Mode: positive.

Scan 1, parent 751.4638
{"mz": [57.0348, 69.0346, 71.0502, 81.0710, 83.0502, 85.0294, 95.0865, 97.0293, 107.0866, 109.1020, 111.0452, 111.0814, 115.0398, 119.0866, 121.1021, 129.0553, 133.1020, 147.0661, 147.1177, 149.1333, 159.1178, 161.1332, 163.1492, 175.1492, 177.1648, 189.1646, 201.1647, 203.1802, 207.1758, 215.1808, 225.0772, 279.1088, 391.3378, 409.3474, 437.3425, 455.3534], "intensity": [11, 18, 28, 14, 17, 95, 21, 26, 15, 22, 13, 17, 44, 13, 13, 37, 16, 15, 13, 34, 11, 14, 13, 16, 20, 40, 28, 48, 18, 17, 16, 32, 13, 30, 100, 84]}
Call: Neutral formula C41H66O12 ([M+H]+); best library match alpha-Hederin, SMILES C1(O)C(OC2C(OC3CCC4(C)C(CCC5(C)C4CC=C4C6CC(C)(C)CCC6(C(=O)O)CCC45C)C3(C)CO)OCC(O)C2O)OC(C)C(O)C1O. A positional isomer or stereoisomer could give the same spectrum. Belongs to Prenol lipids.
Assigned peaks: 71.0502 C4H7O+; 81.0710 C6H9+; 83.0502 C5H7O+; 85.0294 C4H5O2+; 95.0865 C7H11+; 97.0293 C5H5O2+; 107.0866 C8H11+; 109.1020 C8H13+; 111.0452 C6H7O2+; 111.0814 C7H11O+; 115.0398 C5H7O3+; 119.0866 C9H11+; 121.1021 C9H13+; 129.0553 C6H9O3+; 133.1020 C10H13+; 147.0661 C6H11O4+; 147.1177 C11H15+; 149.1333 C11H17+; 159.1178 C12H15+; 161.1332 C12H17+; 163.1492 C12H19+; 175.1492 C13H19+; 177.1648 C13H21+; 189.1646 C14H21+; 201.1647 C15H21+; 203.1802 C15H23+; 207.1758 C14H23O+; 215.1808 C16H23+; 225.0772 C11H13O5+; 279.1088 C11H19O8+; 409.3474 C29H45O+; 437.3425 C30H45O2+; 455.3534 C30H47O3+

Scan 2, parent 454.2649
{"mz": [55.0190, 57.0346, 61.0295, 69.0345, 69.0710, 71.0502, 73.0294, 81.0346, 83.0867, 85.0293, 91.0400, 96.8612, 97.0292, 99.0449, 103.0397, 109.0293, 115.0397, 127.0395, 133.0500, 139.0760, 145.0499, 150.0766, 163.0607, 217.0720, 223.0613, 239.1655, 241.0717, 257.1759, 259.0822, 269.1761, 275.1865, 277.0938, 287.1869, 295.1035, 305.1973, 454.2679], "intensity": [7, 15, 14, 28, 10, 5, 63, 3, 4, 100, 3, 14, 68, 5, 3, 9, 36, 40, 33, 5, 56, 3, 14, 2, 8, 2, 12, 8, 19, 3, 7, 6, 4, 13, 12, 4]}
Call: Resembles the [M+NH4]+ spectrum of 3-Hexenylvicianoside (CCC=CCCOC1OC(COC2OCC(O)C(O)C2O)C(O)C(O)C1O, m/z 412.2177); the precursor differs by +C3H6. Likely C20H36O10, observed as [M+NH4]+. Treat the relationship as a lead only. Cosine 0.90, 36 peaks.
Assigned peaks: 55.0190 C3H3O+; 57.0346 C3H5O+; 61.0295 C2H5O2+; 69.0345 C4H5O+; 71.0502 C4H7O+; 73.0294 C3H5O2+; 81.0346 C5H5O+; 83.0867 C6H11+; 85.0293 C4H5O2+; 91.0400 C3H7O3+; 97.0292 C5H5O2+; 99.0449 C5H7O2+; 109.0293 C6H5O2+; 115.0397 C5H7O3+; 127.0395 C6H7O3+; 133.0500 C5H9O4+; 139.0760 C8H11O2+; 145.0499 C6H9O4+; 150.0766 C5H12NO4+; 163.0607 C6H11O5+; 217.0720 C9H13O6+; 223.0613 C11H11O5+; 239.1655 C14H23O3+; 241.0717 C11H13O6+; 257.1759 C14H25O4+; 275.1865 C14H27O5+; 287.1869 C15H27O5+; 295.1035 C11H19O9+; 305.1973 C15H29O6+; 454.2679 precursor

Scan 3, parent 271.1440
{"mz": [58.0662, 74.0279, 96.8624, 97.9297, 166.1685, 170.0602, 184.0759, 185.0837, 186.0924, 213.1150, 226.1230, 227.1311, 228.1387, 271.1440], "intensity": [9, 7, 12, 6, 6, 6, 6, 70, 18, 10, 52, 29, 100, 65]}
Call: Ion formula probably C16H19N2O2+. Confidence 0.74.
Assigned peaks: 58.0662 C3H8N+; 170.0602 C11H8NO+; 184.0759 C12H10NO+ loss of C4H9NO; 185.0837 C12H11NO+•; 186.0924 C12H12NO+ loss of C4H7NO; 226.1230 C15H16NO+ loss of CH3NO; 227.1311 C15H17NO+•; 228.1387 C15H18NO+ loss of HNCO; 271.1440 precursor

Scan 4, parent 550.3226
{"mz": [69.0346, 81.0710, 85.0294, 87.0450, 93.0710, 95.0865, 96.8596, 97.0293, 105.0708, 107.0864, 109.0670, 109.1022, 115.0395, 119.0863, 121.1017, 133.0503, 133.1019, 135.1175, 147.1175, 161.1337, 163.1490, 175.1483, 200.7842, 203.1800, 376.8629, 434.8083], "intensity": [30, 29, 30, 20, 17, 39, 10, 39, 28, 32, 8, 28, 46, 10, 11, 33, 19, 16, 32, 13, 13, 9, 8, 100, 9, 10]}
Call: Likely formula C26H44O11 ([M+NH4]+, ion C26H48NO11+). Class: Prenol lipids. Confidence 0.98.
Assigned peaks: 69.0346 C4H5O+; 81.0710 C6H9+; 85.0294 C4H5O2+; 87.0450 C4H7O2+; 93.0710 C7H9+; 95.0865 C7H11+; 97.0293 C5H5O2+; 105.0708 C8H9+; 107.0864 C8H11+; 109.1022 C8H13+; 115.0395 C5H7O3+; 119.0863 C9H11+; 121.1017 C9H13+; 133.0503 C5H9O4+; 133.1019 C10H13+; 135.1175 C10H15+; 147.1175 C11H15+; 161.1337 C12H17+; 163.1490 C12H19+; 175.1483 C13H19+; 203.1800 C15H23+

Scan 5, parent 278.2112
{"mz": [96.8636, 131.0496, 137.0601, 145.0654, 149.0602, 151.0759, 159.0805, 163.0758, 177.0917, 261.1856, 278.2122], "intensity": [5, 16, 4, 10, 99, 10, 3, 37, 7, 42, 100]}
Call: Composition C17H28NO2+; not identified further. Confidence 0.99.
Assigned peaks: 131.0496 C9H7O+; 137.0601 C8H9O2+; 145.0654 C10H9O+; 149.0602 C9H9O2+; 151.0759 C9H11O2+; 163.0758 C10H11O2+; 177.0917 C11H13O2+; 261.1856 C17H25O2+ loss of NH3; 278.2122 precursor

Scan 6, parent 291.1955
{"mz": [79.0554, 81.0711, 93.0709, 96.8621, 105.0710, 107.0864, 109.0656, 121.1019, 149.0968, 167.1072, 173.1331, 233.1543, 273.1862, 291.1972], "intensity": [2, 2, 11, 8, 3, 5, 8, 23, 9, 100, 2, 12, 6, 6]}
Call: Composition C18H27O3+; not identified further. Confidence 1.00.
Assigned peaks: 93.0709 C7H9+; 107.0864 C8H11+; 109.0656 C7H9O+; 121.1019 C9H13+; 149.0968 C10H13O+; 167.1072 C10H15O2+; 233.1543 C15H21O2+ loss of C3H6O; 273.1862 C18H25O2+ loss of H2O; 291.1972 precursor

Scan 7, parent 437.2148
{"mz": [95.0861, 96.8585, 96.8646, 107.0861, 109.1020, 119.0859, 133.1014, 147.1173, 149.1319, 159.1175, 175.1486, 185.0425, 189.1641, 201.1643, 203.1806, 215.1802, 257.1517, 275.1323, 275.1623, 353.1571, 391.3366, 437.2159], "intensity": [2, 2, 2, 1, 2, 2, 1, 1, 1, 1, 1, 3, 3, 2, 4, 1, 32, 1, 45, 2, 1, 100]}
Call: Likely formula C21H34O8 ([M+Na]+, ion C21H34NaO8+). Confidence 0.98.
Assigned peaks: 95.0861 C7H11+; 109.1020 C8H13+; 185.0425 C6H10NaO5+; 189.1641 C14H21+; 201.1643 C15H21+; 203.1806 C15H23+; 257.1517 C15H22NaO2+; 275.1623 C15H24NaO3+; 353.1571 C16H26NaO7+ loss of C5H8O; 437.2159 precursor

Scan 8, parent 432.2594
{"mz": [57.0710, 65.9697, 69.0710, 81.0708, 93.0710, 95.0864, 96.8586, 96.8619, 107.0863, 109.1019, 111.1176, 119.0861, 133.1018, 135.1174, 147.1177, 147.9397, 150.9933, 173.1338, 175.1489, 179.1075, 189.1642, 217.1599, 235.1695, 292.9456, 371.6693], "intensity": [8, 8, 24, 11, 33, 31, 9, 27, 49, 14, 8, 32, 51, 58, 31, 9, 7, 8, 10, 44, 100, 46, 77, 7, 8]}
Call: Likely formula C21H34O8 ([M+NH4]+, ion C21H38NO8+). Confidence 0.99.
Assigned peaks: 57.0710 C4H9+; 69.0710 C5H9+; 81.0708 C6H9+; 93.0710 C7H9+; 95.0864 C7H11+; 107.0863 C8H11+; 109.1019 C8H13+; 111.1176 C8H15+; 119.0861 C9H11+; 133.1018 C10H13+; 135.1174 C10H15+; 147.1177 C11H15+; 173.1338 C13H17+; 175.1489 C13H19+; 179.1075 C11H15O2+; 189.1642 C14H21+; 217.1599 C15H21O+; 235.1695 C15H23O2+

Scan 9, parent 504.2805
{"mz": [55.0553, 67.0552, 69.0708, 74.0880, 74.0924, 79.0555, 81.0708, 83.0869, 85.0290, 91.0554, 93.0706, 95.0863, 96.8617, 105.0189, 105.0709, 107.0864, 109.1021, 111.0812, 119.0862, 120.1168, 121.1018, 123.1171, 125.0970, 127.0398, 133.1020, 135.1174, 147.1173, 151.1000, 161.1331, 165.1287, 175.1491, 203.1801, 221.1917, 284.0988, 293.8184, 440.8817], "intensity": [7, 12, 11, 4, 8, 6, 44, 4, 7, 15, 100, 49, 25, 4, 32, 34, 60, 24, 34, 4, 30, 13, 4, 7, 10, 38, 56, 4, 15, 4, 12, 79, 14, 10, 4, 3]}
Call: Likely formula C24H38O10 ([M+NH4]+, ion C24H42NO10+). Class: Prenol lipids. Confidence 0.95.
Assigned peaks: 55.0553 C4H7+; 67.0552 C5H7+; 69.0708 C5H9+; 79.0555 C6H7+; 81.0708 C6H9+; 85.0290 C4H5O2+; 91.0554 C7H7+; 93.0706 C7H9+; 95.0863 C7H11+; 105.0709 C8H9+; 107.0864 C8H11+; 109.1021 C8H13+; 111.0812 C7H11O+; 119.0862 C9H11+; 121.1018 C9H13+; 123.1171 C9H15+; 125.0970 C8H13O+; 127.0398 C6H7O3+; 133.1020 C10H13+; 135.1174 C10H15+; 147.1173 C11H15+; 161.1331 C12H17+; 175.1491 C13H19+; 203.1801 C15H23+; 221.1917 C15H25O+; 284.0988 C9H18NO9+

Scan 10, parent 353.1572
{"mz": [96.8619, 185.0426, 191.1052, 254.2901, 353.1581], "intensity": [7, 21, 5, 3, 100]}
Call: Composition C16H26NaO7+; not identified further. Confidence 0.97.
Assigned peaks: 185.0426 C6H10NaO5+; 191.1052 C10H16NaO2+; 353.1581 precursor

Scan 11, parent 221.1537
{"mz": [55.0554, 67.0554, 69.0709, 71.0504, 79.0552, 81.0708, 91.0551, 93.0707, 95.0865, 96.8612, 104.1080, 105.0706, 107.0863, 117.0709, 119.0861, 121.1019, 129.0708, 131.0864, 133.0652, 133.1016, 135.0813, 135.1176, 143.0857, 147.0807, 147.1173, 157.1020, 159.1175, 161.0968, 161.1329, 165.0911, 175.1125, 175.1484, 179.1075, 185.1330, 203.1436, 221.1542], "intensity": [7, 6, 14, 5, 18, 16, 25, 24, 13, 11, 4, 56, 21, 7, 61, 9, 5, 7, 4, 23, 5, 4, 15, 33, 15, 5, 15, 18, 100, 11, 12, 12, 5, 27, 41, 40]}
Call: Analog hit: Walleminone | C=C1CC(O)C(O)C(C)C(=O)CC2C1CC2(C)C | [M+H-H2O]+ | delta -14.0157 | -CH2. That gives C14H21O2+. Treat the relationship as a lead only. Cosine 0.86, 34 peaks.
Assigned peaks: 55.0554 C4H7+; 67.0554 C5H7+; 69.0709 C5H9+; 79.0552 C6H7+; 81.0708 C6H9+; 91.0551 C7H7+; 93.0707 C7H9+; 95.0865 C7H11+; 105.0706 C8H9+; 107.0863 C8H11+; 117.0709 C9H9+; 119.0861 C9H11+; 121.1019 C9H13+; 131.0864 C10H11+ loss of C4H10O2; 133.0652 C9H9O+ loss of C5H12O; 133.1016 C10H13+ loss of C4H8O2; 135.0813 C9H11O+ loss of C5H10O; 135.1176 C10H15+ loss of C4H6O2; 143.0857 C11H11+ loss of C3H10O2; 147.0807 C10H11O+ loss of C4H10O; 147.1173 C11H15+ loss of C3H6O2; 157.1020 C12H13+ loss of C2H8O2; 159.1175 C12H15+ loss of C2H6O2; 161.0968 C11H13O+ loss of C3H8O; 161.1329 C12H17+ loss of C2H4O2; 165.0911 C10H13O2+ loss of C4H8; 175.1125 C12H15O+ loss of C2H6O; 175.1484 C13H19+ loss of CH2O2; 185.1330 C14H17+ loss of 2 H2O; 203.1436 C14H19O+ loss of H2O; 221.1542 precursor

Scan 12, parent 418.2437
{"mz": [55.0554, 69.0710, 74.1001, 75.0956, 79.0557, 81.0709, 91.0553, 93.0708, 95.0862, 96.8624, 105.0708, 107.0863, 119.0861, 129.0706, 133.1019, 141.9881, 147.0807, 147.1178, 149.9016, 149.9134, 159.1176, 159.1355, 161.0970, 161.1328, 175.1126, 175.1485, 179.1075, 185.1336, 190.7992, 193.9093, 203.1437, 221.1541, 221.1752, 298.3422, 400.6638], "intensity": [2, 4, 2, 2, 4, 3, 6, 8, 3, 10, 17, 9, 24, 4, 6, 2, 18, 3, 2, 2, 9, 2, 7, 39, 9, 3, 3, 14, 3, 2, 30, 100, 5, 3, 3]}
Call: Composition C20H36NO8+; not identified further. Confidence 1.00.
Assigned peaks: 91.0553 C7H7+; 93.0708 C7H9+; 105.0708 C8H9+; 107.0863 C8H11+; 119.0861 C9H11+; 129.0706 C10H9+; 133.1019 C10H13+; 147.0807 C10H11O+; 159.1176 C12H15+; 161.0970 C11H13O+; 161.1328 C12H17+; 175.1126 C12H15O+; 185.1336 C14H17+; 203.1437 C14H19O+; 221.1541 C14H21O2+; 221.1752 C11H25O4+

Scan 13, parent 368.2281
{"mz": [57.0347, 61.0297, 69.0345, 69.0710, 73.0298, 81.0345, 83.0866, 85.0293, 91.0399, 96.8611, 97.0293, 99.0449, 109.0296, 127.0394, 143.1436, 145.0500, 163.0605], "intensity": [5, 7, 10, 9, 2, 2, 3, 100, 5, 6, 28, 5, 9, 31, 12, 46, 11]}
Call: Likely formula C16H30O8 ([M+NH4]+, ion C16H34NO8+). Class: Fatty Acyls. Confidence 0.99.
Assigned peaks: 57.0347 C3H5O+; 61.0297 C2H5O2+; 69.0345 C4H5O+; 69.0710 C5H9+; 85.0293 C4H5O2+; 91.0399 C3H7O3+; 97.0293 C5H5O2+; 99.0449 C5H7O2+; 109.0296 C6H5O2+; 127.0394 C6H7O3+; 143.1436 C9H19O+; 145.0500 C6H9O4+; 163.0605 C6H11O5+

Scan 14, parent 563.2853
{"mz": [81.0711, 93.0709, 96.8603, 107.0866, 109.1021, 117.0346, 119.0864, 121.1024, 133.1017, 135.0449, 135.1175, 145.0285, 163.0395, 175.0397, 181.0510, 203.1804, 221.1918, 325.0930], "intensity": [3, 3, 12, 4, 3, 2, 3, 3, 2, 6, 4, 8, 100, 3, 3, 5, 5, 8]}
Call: Composition C30H43O10+; not identified further. Confidence 0.96.
Assigned peaks: 135.0449 C8H7O2+; 135.1175 C10H15+; 145.0285 C9H5O2+; 163.0395 C9H7O3+; 203.1804 C15H23+; 221.1918 C15H25O+; 325.0930 C15H17O8+

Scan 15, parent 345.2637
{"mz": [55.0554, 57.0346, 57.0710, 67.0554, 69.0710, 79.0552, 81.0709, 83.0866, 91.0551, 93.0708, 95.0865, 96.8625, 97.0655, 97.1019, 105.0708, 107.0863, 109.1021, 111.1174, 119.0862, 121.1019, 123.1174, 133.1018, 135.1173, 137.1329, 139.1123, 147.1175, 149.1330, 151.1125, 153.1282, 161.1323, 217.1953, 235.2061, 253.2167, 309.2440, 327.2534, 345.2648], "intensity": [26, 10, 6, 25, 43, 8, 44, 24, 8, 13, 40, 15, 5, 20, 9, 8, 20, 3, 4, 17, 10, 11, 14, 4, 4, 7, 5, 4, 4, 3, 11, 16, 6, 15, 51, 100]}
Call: Composition C19H37O5+; not identified further. Class: Fatty Acyls. Confidence 1.00.
Assigned peaks: 55.0554 C4H7+; 57.0346 C3H5O+; 57.0710 C4H9+; 67.0554 C5H7+; 69.0710 C5H9+; 79.0552 C6H7+; 81.0709 C6H9+; 83.0866 C6H11+; 91.0551 C7H7+; 93.0708 C7H9+; 95.0865 C7H11+; 97.0655 C6H9O+; 97.1019 C7H13+; 105.0708 C8H9+; 107.0863 C8H11+; 109.1021 C8H13+; 111.1174 C8H15+; 119.0862 C9H11+; 121.1019 C9H13+; 123.1174 C9H15+; 133.1018 C10H13+; 135.1173 C10H15+; 137.1329 C10H17+; 139.1123 C9H15O+; 147.1175 C11H15+; 149.1330 C11H17+; 151.1125 C10H15O+; 153.1282 C10H17O+; 161.1323 C12H17+; 217.1953 C16H25+; 235.2061 C16H27O+; 253.2167 C16H29O2+ loss of C3H8O3; 309.2440 C19H33O3+ loss of 2 H2O; 327.2534 C19H35O4+ loss of H2O; 345.2648 precursor

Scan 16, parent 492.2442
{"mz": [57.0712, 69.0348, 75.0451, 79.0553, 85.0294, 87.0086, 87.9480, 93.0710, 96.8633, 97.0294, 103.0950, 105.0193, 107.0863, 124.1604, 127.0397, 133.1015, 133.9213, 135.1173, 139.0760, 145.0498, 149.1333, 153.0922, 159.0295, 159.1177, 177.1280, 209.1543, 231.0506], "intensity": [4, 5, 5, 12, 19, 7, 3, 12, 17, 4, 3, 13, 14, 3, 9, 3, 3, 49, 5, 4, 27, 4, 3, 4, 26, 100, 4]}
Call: Likely formula C22H34O11 ([M+NH4]+, ion C22H38NO11+). Confidence 0.99.
Assigned peaks: 69.0348 C4H5O+; 75.0451 C3H7O2+; 79.0553 C6H7+; 85.0294 C4H5O2+; 87.0086 C3H3O3+; 93.0710 C7H9+; 105.0193 C3H5O4+; 107.0863 C8H11+; 127.0397 C6H7O3+; 135.1173 C10H15+; 139.0760 C8H11O2+; 149.1333 C11H17+; 177.1280 C12H17O+; 209.1543 C13H21O2+; 231.0506 C9H11O7+
Possible structures for C22H34O11 [M+NH4]+ (probability): CCC=CCC1C(CC(=O)OC)CCC1OC1OC(COC(=O)CC(=O)O)C(O)C(O)C1O (in silico): 0.15; none of these: 0.85

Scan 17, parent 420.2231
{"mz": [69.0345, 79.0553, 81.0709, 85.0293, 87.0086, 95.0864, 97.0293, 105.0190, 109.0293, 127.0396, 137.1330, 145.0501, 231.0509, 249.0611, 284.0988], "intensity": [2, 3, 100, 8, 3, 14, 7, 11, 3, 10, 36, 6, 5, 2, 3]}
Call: Likely formula C19H30O9 ([M+NH4]+, ion C19H34NO9+). Confidence 0.98.
Assigned peaks: 81.0709 C6H9+; 85.0293 C4H5O2+; 95.0864 C7H11+; 97.0293 C5H5O2+; 105.0190 C3H5O4+; 127.0396 C6H7O3+; 137.1330 C10H17+; 145.0501 C6H9O4+; 231.0509 C9H11O7+
Possible structures for C19H30O9 [M+NH4]+ (probability): C=CC(C)(CCC=C(C)C)OC1OC(COC(=O)CC(=O)O)C(O)C(O)C1O: 0.44; CC(C)=CCCC(C)=CCOC1OC(COC(=O)CC(=O)O)C(O)C(O)C1O: 0.33; none of these: 0.23

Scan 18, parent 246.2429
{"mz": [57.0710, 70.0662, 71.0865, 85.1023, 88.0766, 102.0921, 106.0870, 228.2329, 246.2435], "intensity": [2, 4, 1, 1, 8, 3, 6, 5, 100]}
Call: Composition C14H32NO2+; not identified further. Confidence 1.00.
Assigned peaks: 57.0710 C4H9+; 71.0865 C5H11+; 85.1023 C6H13+; 228.2329 C14H30NO+ loss of H2O; 246.2435 precursor
